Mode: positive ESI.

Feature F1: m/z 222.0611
<20%:
56.0494 57.0334 [C3H5O+] 58.0648 91.0538 118.0412 119.0487 125.0227 [C6H5O3+ loss of CH7NO4] 135.0435 143.0337 [C6H7O4+ loss of CH5NO3] 144.0654 159.0279 187.0236 [C7H7O6+ loss of H2O + NH3] 195.0507
>20%:
69.0331 [C4H5O+] 85.0280 [C4H5O2+] 95.0124 [C5H3O2+] 97.0280 [C5H5O2+] 113.0230 [C5H5O3+] 123.0073 141.0179 [C6H5O4+ loss of CH7NO3] 169.0129 [C7H5O5+ loss of 2 H2O + NH3]
C7H12NO7+; most likely C7H8O7 as [M+NH4]+. No structure assigned.

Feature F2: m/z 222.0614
<20%:
47.0292 55.0177 57.0336 [C3H5O+] 58.0650 76.0971 91.0540 119.0495 125.0229 [C6H5O3+ loss of CH7NO4] 131.8929 135.0444 143.0217 143.0341 [C6H7O4+ loss of CH5NO3] 187.0247 205.0691
>20%:
69.0333 [C4H5O+] 85.0282 [C4H5O2+] 95.0125 [C5H3O2+] 97.0282 [C5H5O2+] 113.0230 [C5H5O3+] 123.0075 141.0181 [C6H5O4+ loss of CH7NO3] 169.0134 [C7H5O5+ loss of 2 H2O + NH3]
C7H12NO7+; most likely C7H8O7 as [M+NH4]+. No structure assigned.

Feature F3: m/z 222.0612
<20%:
55.0177 57.0332 [C3H5O+] 58.0647 91.0539 99.0075 119.0489 125.0231 [C6H5O3+ loss of CH7NO4] 135.0439 143.0336 [C6H7O4+ loss of CH5NO3] 159.0291 163.0382 187.0240 [C7H7O6+ loss of H2O + NH3] 205.0686
>20%:
69.0332 [C4H5O+] 85.0280 [C4H5O2+] 95.0125 [C5H3O2+] 97.0281 [C5H5O2+] 113.0230 [C5H5O3+] 123.0074 141.0181 [C6H5O4+ loss of CH7NO3] 169.0132 [C7H5O5+ loss of 2 H2O + NH3]
C7H12NO7+; most likely C7H8O7 as [M+NH4]+. No structure assigned.

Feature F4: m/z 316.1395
<20%:
85.0280 [C4H5O2+] 91.0541 [C7H7+] 94.1100 94.8596 97.0279 [C5H5O2+] 103.9491 119.0488 [C8H7O+] 190.0499 191.0538 [C7H11O6+] 209.0264 225.0748 [C11H13O5+ loss of C3H9NO2] 243.0864 [C11H15O6+ loss of C3H7NO] 252.0846 253.0688 260.7455 270.0948 280.0823 298.0900 298.1287 [C14H20NO6+ loss of H2O]
>20%:
137.0594 [C8H9O2+] 281.0639 299.0741
Composition C14H22NO7+; not identified further.

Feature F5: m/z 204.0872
<20%:
42.0337 [C2H4N+] 43.0177 [C2H3O+] 56.9345 57.0333 [C3H5O+] 60.0441 [C2H6NO+] 69.0332 [C4H5O+] 71.9289 72.0439 [C3H6NO+] 72.9368 85.0281 [C4H5O2+] 89.9396 90.9474 107.9501 168.0654 [C8H10NO3+ loss of 2 H2O]
>20%:
55.9341 61.0281 [C2H5O2+] 68.0491 [C4H6N+] 70.0648 [C4H8N+] 84.0441 [C4H6NO+] 96.0440 [C5H6NO+] 97.0281 [C5H5O2+] 98.0597 [C5H8NO+] 110.0598 [C6H8NO+ loss of C2H6O4] 114.0547 [C5H8NO2+ loss of C3H6O3] 124.0752 [C7H10NO+ loss of CH4O4] 126.0546 [C6H8NO2+ loss of C2H6O3] 138.0547 [C7H8NO2+ loss of CH6O3] 144.0652 [C6H10NO3+ loss of C2H4O2]
Composition C8H14NO5+; not identified further.

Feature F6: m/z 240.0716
<20%:
43.0177 45.0333 46.0650 95.0123 [C5H3O2+] 115.0023 [C4H3O4+] 130.9819 131.0332 141.0063 170.9139 187.9174 188.9233
>20%:
113.0230 [C5H5O3+] 123.0074 141.0181 [C6H5O4+ loss of CH9NO4] 169.0131 [C7H5O5+ loss of H9NO3]
C7H14NO8+; most likely C7H10O8 as [M+NH4]+. No structure assigned.
Chance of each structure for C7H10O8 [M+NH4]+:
3,4,5-trihydroxyoxane-2,6-dicarboxylic acid, O=C(O)C1OC(C(=O)O)C(O)C(O)C1O (0.11)
3-Deoxy-lyxo-heptulosaric acid, O=C(O)C1OC(O)(C(=O)O)CC(O)C1O (0.04)
O=C(O)C1OC(O)C(O)C(O)C1C(=O)O (in silico) (0.03)
2,3,4-trihydroxy-6-oxoheptanedioic acid, O=C(O)C(=O)CC(O)C(O)C(O)C(=O)O (0.03)
something else (0.79)

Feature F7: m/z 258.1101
<20%:
45.0333 60.0805 [C3H10N+] 71.0726 98.9839 [H4O4P+] 184.0734 [C5H15NO4P+ loss of C3H6O2]
>20%:
86.0961 [C5H12N+] 104.1066 [C5H14NO+] 124.9995 [C2H6O4P+]
C8H20NO6P, seen as [M+H]+. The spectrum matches Glycero-3-phosphocholine, C[N+](C)(C)CCOP(=O)([O-])OCC(O)CO (MSI level 2). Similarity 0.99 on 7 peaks.

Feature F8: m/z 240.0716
<20%:
43.0177 46.0650 55.9343 71.0126 82.9554 85.0280 88.0391 95.0123 [C5H3O2+] 97.0283 99.0072 113.8758 115.0022 [C4H3O4+] 116.9659 131.0337 140.9660 170.9145 177.0387 187.9178
>20%:
113.0230 [C5H5O3+] 123.0073 141.0180 [C6H5O4+ loss of CH9NO4] 169.0131 [C7H5O5+ loss of H9NO3]
C7H14NO8+; most likely C7H10O8 as [M+NH4]+. No structure assigned.
Chance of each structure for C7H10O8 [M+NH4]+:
3,4,5-trihydroxyoxane-2,6-dicarboxylic acid, O=C(O)C1OC(C(=O)O)C(O)C(O)C1O (0.11)
3-Deoxy-lyxo-heptulosaric acid, O=C(O)C1OC(O)(C(=O)O)CC(O)C1O (0.04)
O=C(O)C1OC(O)C(O)C(O)C1C(=O)O (in silico) (0.03)
2,3,4-trihydroxy-6-oxoheptanedioic acid, O=C(O)C(=O)CC(O)C(O)C(O)C(=O)O (0.03)
something else (0.79)

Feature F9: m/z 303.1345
<20%:
110.0598 134.0597 137.0594 149.0708 150.0547 152.0704 [C8H10NO2+] 256.0971 [C15H14NO3+ loss of CH5NO] 268.0969 285.1241 286.1086 303.1355 [C16H19N2O4+ (precursor)]
>20%:
140.0703 [C7H10NO2+] 164.0705 [C9H10NO2+]
C16H19N2O4+; most likely C16H18N2O4 as [M+H]+. No structure assigned.
Chance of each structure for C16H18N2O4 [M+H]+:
Cc1ncc(CO)c(C2NCCc3cc(O)c(O)cc32)c1O (0.41)
Cc1cc(O)c(C2NCCc3cc(O)c(O)cc32)c(=O)n1C (in silico) (0.04)
something else (0.55)

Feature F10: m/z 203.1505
<20%:
55.9342 72.0805 [C4H10N+] 115.0864 116.0704 [C5H10NO2+ loss of C3H9N3] 156.9747 158.1288 [C7H16N3O+ loss of CH3NO] 203.1505 [C8H19N4O2+ (precursor)]
>20%:
46.0650 [C2H8N+] 70.0648 [C4H8N+] 71.0601 [C3H7N2+] 88.0866 [C3H10N3+]
C8H19N4O2+; most likely C8H18N4O2 as [M+H]+. No structure assigned. Likely class: Carboxylic acids and derivatives.

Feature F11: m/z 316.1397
<20%:
61.0281 [C2H5O2+] 73.0282 83.0488 85.0280 [C4H5O2+] 91.0387 91.0539 [C7H7+] 97.0281 101.0594 [C5H9O2+] 119.0489 [C8H7O+] 127.0386 154.0860 203.8832
>20%:
137.0594 [C8H9O2+]
Composition C14H22NO7+; not identified further. Likely class: Organooxygen compounds.

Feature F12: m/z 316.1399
<20%:
61.0282 [C2H5O2+] 73.0281 85.0282 [C4H5O2+] 91.0386 91.0540 [C7H7+] 97.0281 101.0593 119.0488 [C8H7O+] 127.0386 154.0859 166.0860 167.0897 203.8833 205.8988 243.8790
>20%:
137.0595 [C8H9O2+]
Composition C14H22NO7+; not identified further.

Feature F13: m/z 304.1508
<20%:
56.0493 56.9484 58.0648 70.0648 [C4H8N+] 84.0803 [C5H10N+] 85.0758 [C4H9N2+] 86.0597 [C4H8NO+] 96.0805 [C6H10N+] 98.0966 102.0546 [C4H8NO2+] 124.0753 128.0701 [C6H10NO2+] 129.0655 [C5H9N2O2+] 130.0503 [C5H8NO3+] 141.1019 [C7H13N2O+] 142.0861 [C7H12NO2+] 145.0970 [C6H13N2O2+] 157.0968 [C7H13N2O2+] 168.1125 [C8H14N3O+] 169.0967 [C8H13N2O2+] 186.0758 [C8H12NO4+] 196.1078 [C9H14N3O2+] 203.1029 [C8H15N2O4+] 240.1351
>20%:
114.0547 [C5H8NO2+] 185.0921 [C8H13N2O3+]
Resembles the [M+H]+ spectrum of Deoxymugineic acid (DMA) (O=C(O)C(O)CCNC(CCN1CCC1C(=O)O)C(=O)O, m/z 305.1343); the precursor differs by +HN -O. Likely C12H21N3O6, observed as [M+H]+. Reads as O replaced by NH (such as acid to amide). Treat the relationship as a lead only. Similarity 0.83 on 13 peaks.

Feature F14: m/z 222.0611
<20%:
55.0176 57.0332 [C3H5O+] 58.0648 91.0538 119.0487 125.0229 [C6H5O3+ loss of CH7NO4] 135.0439 143.0336 [C6H7O4+ loss of CH5NO3] 144.0648 187.0234 [C7H7O6+ loss of H2O + NH3]
>20%:
69.0331 [C4H5O+] 85.0280 [C4H5O2+] 95.0124 [C5H3O2+] 97.0280 [C5H5O2+] 113.0230 [C5H5O3+] 123.0073 141.0179 [C6H5O4+ loss of CH7NO3] 169.0129 [C7H5O5+ loss of 2 H2O + NH3]
C7H12NO7+; most likely C7H8O7 as [M+NH4]+. No structure assigned.

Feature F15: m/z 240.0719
<20%:
43.0176 46.0649 95.0125 [C5H3O2+] 115.0023 [C4H3O4+] 119.8739 124.9043 131.0340 [C5H7O4+] 134.9195 145.9324 170.9142
>20%:
113.0231 [C5H5O3+] 123.0076 141.0182 [C6H5O4+ loss of CH9NO4] 169.0133 [C7H5O5+ loss of H9NO3]
C7H14NO8+; most likely C7H10O8 as [M+NH4]+. No structure assigned.
Chance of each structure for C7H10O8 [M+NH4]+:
3,4,5-trihydroxyoxane-2,6-dicarboxylic acid, O=C(O)C1OC(C(=O)O)C(O)C(O)C1O (0.11)
3-Deoxy-lyxo-heptulosaric acid, O=C(O)C1OC(O)(C(=O)O)CC(O)C1O (0.04)
O=C(O)C1OC(O)C(O)C(O)C1C(=O)O (in silico) (0.03)
2,3,4-trihydroxy-6-oxoheptanedioic acid, O=C(O)C(=O)CC(O)C(O)C(O)C(=O)O (0.03)
something else (0.79)

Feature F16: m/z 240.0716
<20%:
46.0651 85.0283 95.0124 [C5H3O2+] 99.0070 115.0022 [C4H3O4+] 130.9815 131.0334 170.9144 188.9244 194.0692
>20%:
113.0230 [C5H5O3+] 123.0074 141.0180 [C6H5O4+ loss of CH9NO4] 169.0132 [C7H5O5+ loss of H9NO3]
C7H14NO8+; most likely C7H10O8 as [M+NH4]+. No structure assigned.
Chance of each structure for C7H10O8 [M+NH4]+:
3,4,5-trihydroxyoxane-2,6-dicarboxylic acid, O=C(O)C1OC(C(=O)O)C(O)C(O)C1O (0.11)
3-Deoxy-lyxo-heptulosaric acid, O=C(O)C1OC(O)(C(=O)O)CC(O)C1O (0.04)
O=C(O)C1OC(O)C(O)C(O)C1C(=O)O (in silico) (0.03)
2,3,4-trihydroxy-6-oxoheptanedioic acid, O=C(O)C(=O)CC(O)C(O)C(O)C(=O)O (0.03)
something else (0.79)

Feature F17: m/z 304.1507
<20%:
56.0492 58.0648 70.0648 [C4H8N+] 85.0757 [C4H9N2+] 86.0597 [C4H8NO+] 98.0960 100.0389 102.0546 [C4H8NO2+] 124.0753 128.0702 [C6H10NO2+] 129.0655 [C5H9N2O2+] 139.0863 [C7H11N2O+] 141.1019 [C7H13N2O+] 142.0860 [C7H12NO2+] 145.0969 [C6H13N2O2+] 151.0862 157.0969 [C7H13N2O2+] 159.1126 [C7H15N2O2+] 168.1131 [C8H14N3O+] 169.0970 [C8H13N2O2+] 186.0760 [C8H12NO4+] 196.1082 [C9H14N3O2+] 203.1027 [C8H15N2O4+] 214.1190 [C9H16N3O3+ loss of C3H6O3] 240.1343 [C11H18N3O3+ loss of CH2O2 + H2O] 286.1409
>20%:
114.0546 [C5H8NO2+] 185.0921 [C8H13N2O3+]
Level 3: related to the [M+H]+ ion of Deoxymugineic acid (DMA), O=C(O)C(O)CCNC(CCN1CCC1C(=O)O)C(=O)O, with +HN -O (-0.9840 Da). That gives C12H21N3O6 ([M+H]+). Reads as O replaced by NH (such as acid to amide). The link is tentative. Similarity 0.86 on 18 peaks.

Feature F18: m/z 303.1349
<20%:
110.0598 134.0600 137.0598 149.0713 150.0550 152.0706 [C8H10NO2+] 162.0792 256.0976 268.0971 285.1249 286.1085 303.1352 [C16H19N2O4+ (precursor)]
>20%:
140.0705 [C7H10NO2+] 164.0707 [C9H10NO2+]
C16H19N2O4+; most likely C16H18N2O4 as [M+H]+. No structure assigned.
Chance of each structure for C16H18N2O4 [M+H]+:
Cc1ncc(CO)c(C2NCCc3cc(O)c(O)cc32)c1O (0.41)
Cc1cc(O)c(C2NCCc3cc(O)c(O)cc32)c(=O)n1C (in silico) (0.04)
something else (0.55)

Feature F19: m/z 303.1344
<20%:
119.0492 121.0649 123.0441 138.0628 155.0895 180.1021 303.1345 [C16H19N2O4+ (precursor)]
>20%:
137.0597 [C8H9O2+] 154.0863 [C8H12NO2+]
Best ion formula, uncertain: C16H19N2O4+.
Chance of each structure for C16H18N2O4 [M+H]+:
Oc1ccc(CCN=NCCc2ccc(O)c(O)c2)cc1O (0.26)
1-[2-(3,4-dihydroxyphenyl)ethyl]-3-(3-methoxyphenyl)urea, COc1cccc(NC(=O)NCCc2ccc(O)c(O)c2)c1 (0.03)
something else (0.71)

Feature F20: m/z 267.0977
<20%:
94.0648 [C6H8N+] 100.0389 106.0648 122.0598 [C7H8NO+] 162.0550 168.0655 208.0606
>20%:
150.0547 [C8H8NO2+]
C12H15N2O5+; most likely C12H14N2O5 as [M+H]+. No structure assigned.

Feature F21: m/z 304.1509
<20%:
56.0495 58.0651 70.0651 [C4H8N+] 85.0760 [C4H9N2+] 86.0600 [C4H8NO+] 98.0964 100.0393 102.0550 [C4H8NO2+] 124.0757 128.0706 [C6H10NO2+] 129.0659 [C5H9N2O2+] 139.0867 [C7H11N2O+] 141.1022 [C7H13N2O+] 142.0862 [C7H12NO2+] 145.0972 [C6H13N2O2+] 151.0867 157.0972 [C7H13N2O2+] 159.1127 [C7H15N2O2+] 168.1132 [C8H14N3O+] 169.0972 [C8H13N2O2+] 186.0762 [C8H12NO4+] 196.1081 [C9H14N3O2+] 203.1027 [C8H15N2O4+] 214.1186 [C9H16N3O3+ loss of C3H6O3] 240.1343 [C11H18N3O3+ loss of CH2O2 + H2O] 286.1402
>20%:
114.0549 [C5H8NO2+] 185.0922 [C8H13N2O3+]
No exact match. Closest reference: Deoxymugineic acid (DMA), O=C(O)C(O)CCNC(CCN1CCC1C(=O)O)C(=O)O ([M+H]+ 305.1343), shifted by -0.9840 (+HN -O). Ion C12H22N3O6+, neutral C12H21N3O6. Likely change: O replaced by NH (such as acid to amide). The formula is firmer than the structure. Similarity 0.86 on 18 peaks.

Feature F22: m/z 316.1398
<20%:
55.0540 61.0282 [C2H5O2+] 69.0332 71.0489 73.0282 83.0488 [C5H7O+] 85.0281 [C4H5O2+] 91.0387 91.0540 [C7H7+] 97.0281 101.0594 [C5H9O2+] 119.0489 [C8H7O+] 127.0388 154.0862 166.0862 167.0898 203.8835
>20%:
137.0595 [C8H9O2+]
Composition C14H22NO7+; not identified further. Likely class: Organooxygen compounds.
